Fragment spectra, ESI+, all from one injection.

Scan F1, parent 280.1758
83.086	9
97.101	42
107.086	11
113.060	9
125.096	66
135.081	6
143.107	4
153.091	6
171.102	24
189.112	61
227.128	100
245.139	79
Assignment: C12H26NO6+; most likely C12H22O6 as [M+NH4]+. No structure assigned. RT = 184 s.
Peaks:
- 83.086 = C6H11+ (loss of C6H15NO6)
- 97.101 = C7H13+ (loss of C5H13NO6)
- 107.086 = C8H11+ (loss of C4H15NO6)
- 113.060 = C6H9O2+ (loss of C6H17NO4)
- 143.107 = C8H15O2+ (loss of C4H11NO4)
- 153.091 = C9H13O2+ (loss of C3H13NO4)
- 171.102 = C9H15O3+ (loss of C3H11NO3)
- 189.112 = C9H17O4+ (loss of C3H9NO2)
- 227.128 = C12H19O4+ (loss of 2 H2O + NH3)
- 245.139 = C12H21O5+ (loss of H2O + NH3)

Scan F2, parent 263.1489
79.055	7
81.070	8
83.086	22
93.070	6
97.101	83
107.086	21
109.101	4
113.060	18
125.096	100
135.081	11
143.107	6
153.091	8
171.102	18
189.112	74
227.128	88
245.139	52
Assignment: Level 3: C12H22O6 | [M+H]+ | MG 9:1;O2 or isomer. RT = 184 s.
Peaks:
- 79.055 = C6H7+ (loss of C6H16O6)
- 81.070 = C6H9+ (loss of C6H14O6)
- 83.086 = C6H11+ (loss of C6H12O6)
- 93.070 = C7H9+ (loss of C5H14O6)
- 97.101 = C7H13+ (loss of C5H10O6)
- 107.086 = C8H11+ (loss of C4H12O6)
- 109.101 = C8H13+ (loss of C4H10O6)
- 143.107 = C8H15O2+ (loss of C4H8O4)
- 153.091 = C9H13O2+ (loss of C3H10O4)
- 171.102 = C9H15O3+ (loss of C3H8O3)
- 189.112 = C9H17O4+ (loss of C3H6O2)
- 227.128 = C12H19O4+ (loss of 2 H2O)
- 245.139 = C12H21O5+ (loss of H2O)

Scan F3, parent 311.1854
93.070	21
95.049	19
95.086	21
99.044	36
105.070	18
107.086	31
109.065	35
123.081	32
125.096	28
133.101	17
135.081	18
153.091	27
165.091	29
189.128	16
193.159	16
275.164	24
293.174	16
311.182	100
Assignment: No confident match or formula. RT = 185 s

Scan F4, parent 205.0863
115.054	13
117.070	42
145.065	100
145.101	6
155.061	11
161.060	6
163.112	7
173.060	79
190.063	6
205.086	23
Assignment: The ion is C12H13O3+. RT = 187 s.
Peaks:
- 115.054 = C9H7+ (loss of C3H6O3)
- 117.070 = C9H9+ (loss of C3H4O3)
- 145.065 = C10H9O+ (loss of C2H4O2)
- 161.060 = C10H9O2+ (loss of C2H4O)
- 173.060 = C11H9O2+ (loss of CH4O)
- 205.086 = C12H13O3+ precursor

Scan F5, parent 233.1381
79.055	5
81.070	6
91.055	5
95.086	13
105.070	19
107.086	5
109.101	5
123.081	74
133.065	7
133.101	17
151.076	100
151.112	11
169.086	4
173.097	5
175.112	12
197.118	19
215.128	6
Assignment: C11H21O5+; most likely C11H20O5 as [M+H]+. No structure assigned. RT = 187 s.
Peaks:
- 79.055 = C6H7+ (loss of C5H14O5)
- 81.070 = C6H9+ (loss of C5H12O5)
- 91.055 = C7H7+ (loss of C4H14O5)
- 95.086 = C7H11+ (loss of C4H10O5)
- 105.070 = C8H9+ (loss of C3H12O5)
- 107.086 = C8H11+ (loss of C3H10O5)
- 109.101 = C8H13+ (loss of C3H8O5)
- 133.065 = C9H9O+ (loss of C2H12O4)
- 151.076 = C9H11O2+ (loss of C2H10O3)
- 151.112 = C10H15O+ (loss of CH6O4)
- 169.086 = C9H13O3+ (loss of C2H8O2)
- 197.118 = C11H17O3+ (loss of 2 H2O)
- 215.128 = C11H19O4+ (loss of H2O)

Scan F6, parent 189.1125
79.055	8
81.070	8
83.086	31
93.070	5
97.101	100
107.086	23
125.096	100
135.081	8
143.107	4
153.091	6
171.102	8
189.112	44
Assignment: C9H17O4+; most likely C9H16O4 as [M+H]+. No structure assigned. RT = 191 s.
Possible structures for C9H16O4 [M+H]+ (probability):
- Azelaic acid, O=C(O)CCCCCCCC(=O)O 25%
- 3-ethylheptanedioic acid, CCC(CCCC(=O)O)CC(=O)O 3%
- 3,4-dimethylheptanedioic acid, CC(CCC(=O)O)C(C)CC(=O)O 3%
- something else 69%
Peaks:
- 79.055 = C6H7+ (loss of C3H10O4)
- 81.070 = C6H9+ (loss of C3H8O4)
- 83.086 = C6H11+ (loss of C3H6O4)
- 93.070 = C7H9+ (loss of C2H8O4)
- 97.101 = C7H13+ (loss of C2H4O4)
- 107.086 = C8H11+ (loss of CH6O4)
- 143.107 = C8H15O2+ (loss of CH2O2)
- 153.091 = C9H13O2+ (loss of 2 H2O)
- 171.102 = C9H15O3+ (loss of H2O)
- 189.112 = C9H17O4+ precursor

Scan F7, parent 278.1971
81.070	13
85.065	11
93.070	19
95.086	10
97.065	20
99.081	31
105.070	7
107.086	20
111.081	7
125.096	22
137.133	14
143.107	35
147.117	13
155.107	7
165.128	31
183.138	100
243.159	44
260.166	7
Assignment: C13H28NO5+; most likely C13H24O5 as [M+NH4]+. No structure assigned. RT = 192 s.
Peaks:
- 81.070 = C6H9+ (loss of C7H19NO5)
- 85.065 = C5H9O+ (loss of C8H19NO4)
- 93.070 = C7H9+ (loss of C6H19NO5)
- 95.086 = C7H11+ (loss of C6H17NO5)
- 97.065 = C6H9O+ (loss of C7H19NO4)
- 99.081 = C6H11O+ (loss of C7H17NO4)
- 105.070 = C8H9+ (loss of C5H19NO5)
- 107.086 = C8H11+ (loss of C5H17NO5)
- 111.081 = C7H11O+ (loss of C6H17NO4)
- 137.133 = C10H17+ (loss of C3H11NO5)
- 143.107 = C8H15O2+ (loss of C5H13NO3)
- 165.128 = C11H17O+ (loss of C2H11NO4)
- 183.138 = C11H19O2+ (loss of C2H9NO3)
- 243.159 = C13H23O4+ (loss of H2O + NH3)

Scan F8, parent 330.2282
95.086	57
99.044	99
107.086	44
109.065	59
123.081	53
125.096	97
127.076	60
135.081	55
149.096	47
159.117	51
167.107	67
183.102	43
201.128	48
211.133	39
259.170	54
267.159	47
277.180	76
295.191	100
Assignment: C17H32NO5+; most likely C17H28O5 as [M+NH4]+. No structure assigned. RT = 195 s.
Peaks:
- 95.086 = C7H11+
- 99.044 = C5H7O2+
- 107.086 = C8H11+
- 109.065 = C7H9O+
- 127.076 = C7H11O2+
- 159.117 = C12H15+ (loss of C5H17NO5)
- 167.107 = C10H15O2+ (loss of C7H17NO3)
- 183.102 = C10H15O3+ (loss of C7H17NO2)
- 201.128 = C14H17O+ (loss of C3H15NO4)
- 211.133 = C12H19O3+ (loss of C5H13NO2)
- 259.170 = C17H23O2+ (loss of H9NO3)
- 267.159 = C15H23O4+ (loss of C2H9NO)
- 277.180 = C17H25O3+ (loss of 2 H2O + NH3)
- 295.191 = C17H27O4+ (loss of H2O + NH3)

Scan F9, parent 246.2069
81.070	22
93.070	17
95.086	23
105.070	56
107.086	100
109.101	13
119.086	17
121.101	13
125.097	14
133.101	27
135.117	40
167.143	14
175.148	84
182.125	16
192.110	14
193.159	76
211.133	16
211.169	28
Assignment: C13H28NO3+; most likely C13H24O3 as [M+NH4]+. No structure assigned. RT = 204 s.
Peaks:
- 81.070 = C6H9+ (loss of C7H19NO3)
- 93.070 = C7H9+ (loss of C6H19NO3)
- 95.086 = C7H11+ (loss of C6H17NO3)
- 105.070 = C8H9+ (loss of C5H19NO3)
- 107.086 = C8H11+ (loss of C5H17NO3)
- 109.101 = C8H13+ (loss of C5H15NO3)
- 119.086 = C9H11+ (loss of C4H17NO3)
- 135.117 = C10H15+ (loss of C3H13NO3)
- 167.143 = C11H19O+ (loss of C2H9NO2)
- 175.148 = C13H19+ (loss of H9NO3)
- 193.159 = C13H21O+ (loss of 2 H2O + NH3)
- 211.169 = C13H23O2+ (loss of H2O + NH3)

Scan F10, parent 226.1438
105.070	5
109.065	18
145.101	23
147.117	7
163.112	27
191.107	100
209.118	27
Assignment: The ion is C12H20NO3+. RT = 206 s.
Peaks:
- 105.070 = C8H9+ (loss of C4H11NO3)
- 109.065 = C7H9O+ (loss of C5H11NO2)
- 163.112 = C11H15O+ (loss of CH5NO2)
- 191.107 = C12H15O2+ (loss of H2O + NH3)
- 209.118 = C12H17O3+ (loss of NH3)

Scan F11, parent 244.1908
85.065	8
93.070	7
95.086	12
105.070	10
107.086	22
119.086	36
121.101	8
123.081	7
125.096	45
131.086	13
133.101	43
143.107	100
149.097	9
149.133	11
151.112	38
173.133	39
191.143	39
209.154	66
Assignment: C13H26NO3+; most likely C13H22O3 as [M+NH4]+. No structure assigned. RT = 207 s.
Peaks:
- 85.065 = C5H9O+ (loss of C8H17NO2)
- 93.070 = C7H9+ (loss of C6H17NO3)
- 95.086 = C7H11+ (loss of C6H15NO3)
- 105.070 = C8H9+ (loss of C5H17NO3)
- 107.086 = C8H11+ (loss of C5H15NO3)
- 119.086 = C9H11+ (loss of C4H15NO3)
- 131.086 = C10H11+ (loss of C3H15NO3)
- 143.107 = C8H15O2+ (loss of C5H11NO)
- 149.133 = C11H17+ (loss of C2H9NO3)
- 151.112 = C10H15O+ (loss of C3H11NO2)
- 173.133 = C13H17+ (loss of H9NO3)
- 191.143 = C13H19O+ (loss of 2 H2O + NH3)
- 209.154 = C13H21O2+ (loss of H2O + NH3)

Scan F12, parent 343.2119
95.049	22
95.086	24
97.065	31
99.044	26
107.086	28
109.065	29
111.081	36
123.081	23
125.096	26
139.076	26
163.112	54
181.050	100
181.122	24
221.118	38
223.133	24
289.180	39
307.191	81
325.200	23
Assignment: The ion is C18H31O6+. This ion alone may not settle the call. RT = 209 s.
Peaks:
- 95.049 = C6H7O+
- 95.086 = C7H11+
- 97.065 = C6H9O+
- 99.044 = C5H7O2+
- 107.086 = C8H11+
- 109.065 = C7H9O+
- 111.081 = C7H11O+
- 139.076 = C8H11O2+
- 163.112 = C11H15O+ (loss of C7H16O5)
- 181.050 = C9H9O4+ (loss of C9H22O2)
- 181.122 = C11H17O2+ (loss of C7H14O4)
- 223.133 = C13H19O3+ (loss of C5H12O3)
- 289.180 = C18H25O3+ (loss of 3 H2O)
- 307.191 = C18H27O4+ (loss of 2 H2O)
- 325.200 = C18H29O5+ (loss of H2O)

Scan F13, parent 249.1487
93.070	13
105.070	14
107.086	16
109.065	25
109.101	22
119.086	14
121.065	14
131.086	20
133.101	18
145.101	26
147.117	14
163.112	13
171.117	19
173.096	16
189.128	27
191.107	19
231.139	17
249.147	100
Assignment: No confident match or formula. RT = 210 s

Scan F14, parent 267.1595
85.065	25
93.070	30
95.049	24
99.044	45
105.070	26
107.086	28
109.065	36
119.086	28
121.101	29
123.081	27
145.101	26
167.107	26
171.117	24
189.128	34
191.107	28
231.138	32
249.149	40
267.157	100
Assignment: No confident match or formula. RT = 215 s

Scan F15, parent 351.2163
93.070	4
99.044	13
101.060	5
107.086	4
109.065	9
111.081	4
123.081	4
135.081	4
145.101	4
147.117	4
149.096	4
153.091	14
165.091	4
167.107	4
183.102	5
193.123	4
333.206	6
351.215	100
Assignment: No annotation. RT = 218 s

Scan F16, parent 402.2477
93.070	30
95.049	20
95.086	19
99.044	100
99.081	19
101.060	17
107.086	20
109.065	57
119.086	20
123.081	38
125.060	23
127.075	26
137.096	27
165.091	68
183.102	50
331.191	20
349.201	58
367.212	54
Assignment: C20H36NO7+; most likely C20H32O7 as [M+NH4]+. No structure assigned. RT = 223 s.
Peaks:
- 93.070 = C7H9+
- 95.049 = C6H7O+
- 95.086 = C7H11+
- 99.044 = C5H7O2+
- 99.081 = C6H11O+
- 101.060 = C5H9O2+
- 107.086 = C8H11+
- 109.065 = C7H9O+
- 119.086 = C9H11+
- 125.060 = C7H9O2+
- 127.075 = C7H11O2+
- 137.096 = C9H13O+
- 165.091 = C10H13O2+
- 183.102 = C10H15O3+
- 331.191 = C20H27O4+ (loss of H9NO3)
- 349.201 = C20H29O5+ (loss of 2 H2O + NH3)
- 367.212 = C20H31O6+ (loss of H2O + NH3)

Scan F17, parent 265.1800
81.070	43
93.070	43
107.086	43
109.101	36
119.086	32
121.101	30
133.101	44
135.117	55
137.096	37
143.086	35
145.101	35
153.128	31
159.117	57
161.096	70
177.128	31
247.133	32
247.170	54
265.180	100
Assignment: The ion is C16H25O3+. RT = 223 s.
Peaks:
- 81.070 = C6H9+ (loss of C10H16O3)
- 93.070 = C7H9+ (loss of C9H16O3)
- 107.086 = C8H11+ (loss of C8H14O3)
- 109.101 = C8H13+ (loss of C8H12O3)
- 119.086 = C9H11+ (loss of C7H14O3)
- 135.117 = C10H15+ (loss of C6H10O3)
- 137.096 = C9H13O+ (loss of C7H12O2)
- 143.086 = C11H11+ (loss of C5H14O3)
- 153.128 = C10H17O+ (loss of C6H8O2)
- 159.117 = C12H15+ (loss of C4H10O3)
- 161.096 = C11H13O+ (loss of C5H12O2)
- 177.128 = C12H17O+ (loss of C4H8O2)
- 247.170 = C16H23O2+ (loss of H2O)
- 265.180 = C16H25O3+ precursor

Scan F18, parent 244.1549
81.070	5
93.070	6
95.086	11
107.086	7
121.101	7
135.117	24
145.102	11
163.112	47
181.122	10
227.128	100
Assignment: The ion is C12H22NO4+. RT = 225 s.
Peaks:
- 81.070 = C6H9+ (loss of C6H13NO4)
- 93.070 = C7H9+ (loss of C5H13NO4)
- 95.086 = C7H11+ (loss of C5H11NO4)
- 107.086 = C8H11+ (loss of C4H11NO4)
- 135.117 = C10H15+ (loss of C2H7NO4)
- 163.112 = C11H15O+ (loss of CH7NO3)
- 181.122 = C11H17O2+ (loss of CH5NO2)
- 227.128 = C12H19O4+ (loss of NH3)

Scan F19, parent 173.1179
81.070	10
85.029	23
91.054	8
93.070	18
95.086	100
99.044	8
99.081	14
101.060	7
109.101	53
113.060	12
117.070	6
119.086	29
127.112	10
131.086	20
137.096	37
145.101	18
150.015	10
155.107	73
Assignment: C9H17O3+; most likely C9H16O3 as [M+H]+. No structure assigned. RT = 229 s.
Peaks:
- 81.070 = C6H9+ (loss of C3H8O3)
- 85.029 = C4H5O2+ (loss of C5H12O)
- 91.054 = C7H7+ (loss of C2H10O3)
- 93.070 = C7H9+ (loss of C2H8O3)
- 95.086 = C7H11+ (loss of C2H6O3)
- 99.044 = C5H7O2+ (loss of C4H10O)
- 99.081 = C6H11O+ (loss of C3H6O2)
- 101.060 = C5H9O2+ (loss of C4H8O)
- 109.101 = C8H13+ (loss of CH2O2 + H2O)
- 113.060 = C6H9O2+ (loss of C3H8O)
- 119.086 = C9H11+ (loss of 3 H2O)
- 127.112 = C8H15O+ (loss of CH2O2)
- 137.096 = C9H13O+ (loss of 2 H2O)
- 155.107 = C9H15O2+ (loss of H2O)

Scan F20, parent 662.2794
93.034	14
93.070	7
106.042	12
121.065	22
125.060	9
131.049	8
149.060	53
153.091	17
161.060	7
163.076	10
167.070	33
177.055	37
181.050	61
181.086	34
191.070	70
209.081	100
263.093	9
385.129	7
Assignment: C33H44NO13+; most likely C33H40O13 as [M+NH4]+. No structure assigned. RT = 229 s.
Peaks:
- 93.034 = C6H5O+
- 93.070 = C7H9+
- 106.042 = C7H6O+•
- 121.065 = C8H9O+
- 125.060 = C7H9O2+
- 131.049 = C9H7O+
- 149.060 = C9H9O2+
- 153.091 = C9H13O2+
- 161.060 = C10H9O2+
- 163.076 = C10H11O2+
- 167.070 = C9H11O3+
- 177.055 = C10H9O3+
- 181.050 = C9H9O4+
- 181.086 = C10H13O3+
- 191.070 = C11H11O3+
- 209.081 = C11H13O4+
- 263.093 = C14H15O5+
- 385.129 = C21H21O7+

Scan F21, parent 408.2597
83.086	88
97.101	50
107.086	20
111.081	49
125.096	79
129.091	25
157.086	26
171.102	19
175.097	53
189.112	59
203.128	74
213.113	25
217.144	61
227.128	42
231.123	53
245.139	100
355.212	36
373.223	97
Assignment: C19H38NO8+; most likely C19H34O8 as [M+NH4]+. No structure assigned. RT = 235 s.
Peaks:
- 83.086 = C6H11+
- 97.101 = C7H13+
- 107.086 = C8H11+
- 111.081 = C7H11O+
- 129.091 = C7H13O2+
- 157.086 = C8H13O3+
- 171.102 = C9H15O3+
- 175.097 = C8H15O4+
- 189.112 = C9H17O4+
- 203.128 = C10H19O4+
- 213.113 = C11H17O4+ (loss of C8H21NO4)
- 217.144 = C11H21O4+ (loss of C8H17NO4)
- 231.123 = C11H19O5+ (loss of C8H19NO3)
- 245.139 = C12H21O5+ (loss of C7H17NO3)
- 355.212 = C19H31O6+ (loss of 2 H2O + NH3)
- 373.223 = C19H33O7+ (loss of H2O + NH3)

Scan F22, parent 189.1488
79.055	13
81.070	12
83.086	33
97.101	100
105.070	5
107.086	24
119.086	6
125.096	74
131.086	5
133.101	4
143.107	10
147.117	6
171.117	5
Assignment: C10H21O3+; most likely C10H20O3 as [M+H]+. No structure assigned. Likely class: Fatty Acyls. RT = 241 s.
Peaks:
- 79.055 = C6H7+ (loss of C4H14O3)
- 81.070 = C6H9+ (loss of C4H12O3)
- 83.086 = C6H11+ (loss of C4H10O3)
- 97.101 = C7H13+ (loss of C3H8O3)
- 105.070 = C8H9+ (loss of C2H12O3)
- 107.086 = C8H11+ (loss of C2H10O3)
- 119.086 = C9H11+ (loss of CH10O3)
- 143.107 = C8H15O2+ (loss of C2H6O)

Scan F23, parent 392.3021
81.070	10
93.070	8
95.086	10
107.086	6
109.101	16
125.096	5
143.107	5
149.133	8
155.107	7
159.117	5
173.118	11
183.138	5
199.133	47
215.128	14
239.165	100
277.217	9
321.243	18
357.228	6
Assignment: Level 4: C20H38O6 | [M+NH4]+. RT = 253 s.
Peaks:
- 81.070 = C6H9+
- 93.070 = C7H9+
- 95.086 = C7H11+
- 107.086 = C8H11+
- 109.101 = C8H13+
- 143.107 = C8H15O2+
- 149.133 = C11H17+
- 155.107 = C9H15O2+
- 159.117 = C12H15+
- 173.118 = C9H17O3+
- 183.138 = C11H19O2+
- 199.133 = C11H19O3+ (loss of C9H23NO3)
- 215.128 = C11H19O4+ (loss of C9H23NO2)
- 277.217 = C18H29O2+ (loss of C2H13NO4)
- 321.243 = C20H33O3+ (loss of H9NO3)

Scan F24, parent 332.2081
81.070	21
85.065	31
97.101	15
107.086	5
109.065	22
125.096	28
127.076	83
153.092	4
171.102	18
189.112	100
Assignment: C16H30NO6+; most likely C16H26O6 as [M+NH4]+. No structure assigned. RT = 263 s.
Peaks:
- 81.070 = C6H9+
- 85.065 = C5H9O+
- 97.101 = C7H13+
- 107.086 = C8H11+
- 109.065 = C7H9O+
- 127.076 = C7H11O2+
- 153.092 = C9H13O2+ (loss of C7H17NO4)
- 171.102 = C9H15O3+ (loss of C7H15NO3)
- 189.112 = C9H17O4+ (loss of C7H13NO2)

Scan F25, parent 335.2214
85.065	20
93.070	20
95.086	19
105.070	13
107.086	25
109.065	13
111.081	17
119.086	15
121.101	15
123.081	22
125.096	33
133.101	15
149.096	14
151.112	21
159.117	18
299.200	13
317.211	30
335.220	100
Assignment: Not annotated. RT = 298 s

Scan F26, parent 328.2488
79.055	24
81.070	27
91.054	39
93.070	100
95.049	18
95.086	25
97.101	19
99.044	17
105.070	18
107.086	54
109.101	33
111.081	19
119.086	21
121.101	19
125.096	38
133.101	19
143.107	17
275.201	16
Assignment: The ion is C18H34NO4+. RT = 300 s.
Peaks:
- 79.055 = C6H7+
- 81.070 = C6H9+
- 91.054 = C7H7+
- 93.070 = C7H9+
- 95.049 = C6H7O+
- 95.086 = C7H11+
- 97.101 = C7H13+
- 99.044 = C5H7O2+
- 105.070 = C8H9+
- 107.086 = C8H11+
- 109.101 = C8H13+
- 111.081 = C7H11O+
- 119.086 = C9H11+
- 143.107 = C8H15O2+ (loss of C10H19NO2)
- 275.201 = C18H27O2+ (loss of 2 H2O + NH3)

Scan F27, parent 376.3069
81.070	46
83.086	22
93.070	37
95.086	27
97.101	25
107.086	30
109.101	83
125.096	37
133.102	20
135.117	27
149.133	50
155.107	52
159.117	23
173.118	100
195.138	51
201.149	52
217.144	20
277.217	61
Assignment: C20H42NO5+; most likely C20H38O5 as [M+NH4]+. No structure assigned. RT = 305 s.
Peaks:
- 81.070 = C6H9+
- 83.086 = C6H11+
- 93.070 = C7H9+
- 95.086 = C7H11+
- 97.101 = C7H13+
- 107.086 = C8H11+
- 109.101 = C8H13+
- 135.117 = C10H15+
- 149.133 = C11H17+
- 155.107 = C9H15O2+
- 159.117 = C12H15+
- 173.118 = C9H17O3+
- 195.138 = C12H19O2+ (loss of C8H23NO3)
- 201.149 = C11H21O3+ (loss of C9H21NO2)
- 217.144 = C11H21O4+ (loss of C9H21NO)
- 277.217 = C18H29O2+ (loss of C2H13NO3)

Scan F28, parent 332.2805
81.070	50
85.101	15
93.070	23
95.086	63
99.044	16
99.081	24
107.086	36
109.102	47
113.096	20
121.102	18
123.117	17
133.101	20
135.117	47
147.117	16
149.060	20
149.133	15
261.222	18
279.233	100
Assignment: C18H38NO4+; most likely C18H34O4 as [M+NH4]+. No structure assigned. RT = 313 s.
Peaks:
- 81.070 = C6H9+
- 85.101 = C6H13+
- 93.070 = C7H9+
- 95.086 = C7H11+
- 99.044 = C5H7O2+
- 99.081 = C6H11O+
- 107.086 = C8H11+
- 109.102 = C8H13+
- 113.096 = C7H13O+
- 123.117 = C9H15+
- 135.117 = C10H15+ (loss of C8H23NO4)
- 149.133 = C11H17+ (loss of C7H21NO4)
- 261.222 = C18H29O+ (loss of H9NO3)
- 279.233 = C18H31O2+ (loss of 2 H2O + NH3)

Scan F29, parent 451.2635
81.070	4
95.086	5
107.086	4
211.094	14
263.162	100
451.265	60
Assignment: Not annotated. RT = 321 s

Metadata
MS platform: Q Exactive
Sample metadata: run type: blank
Data set: Homechem LCMS data
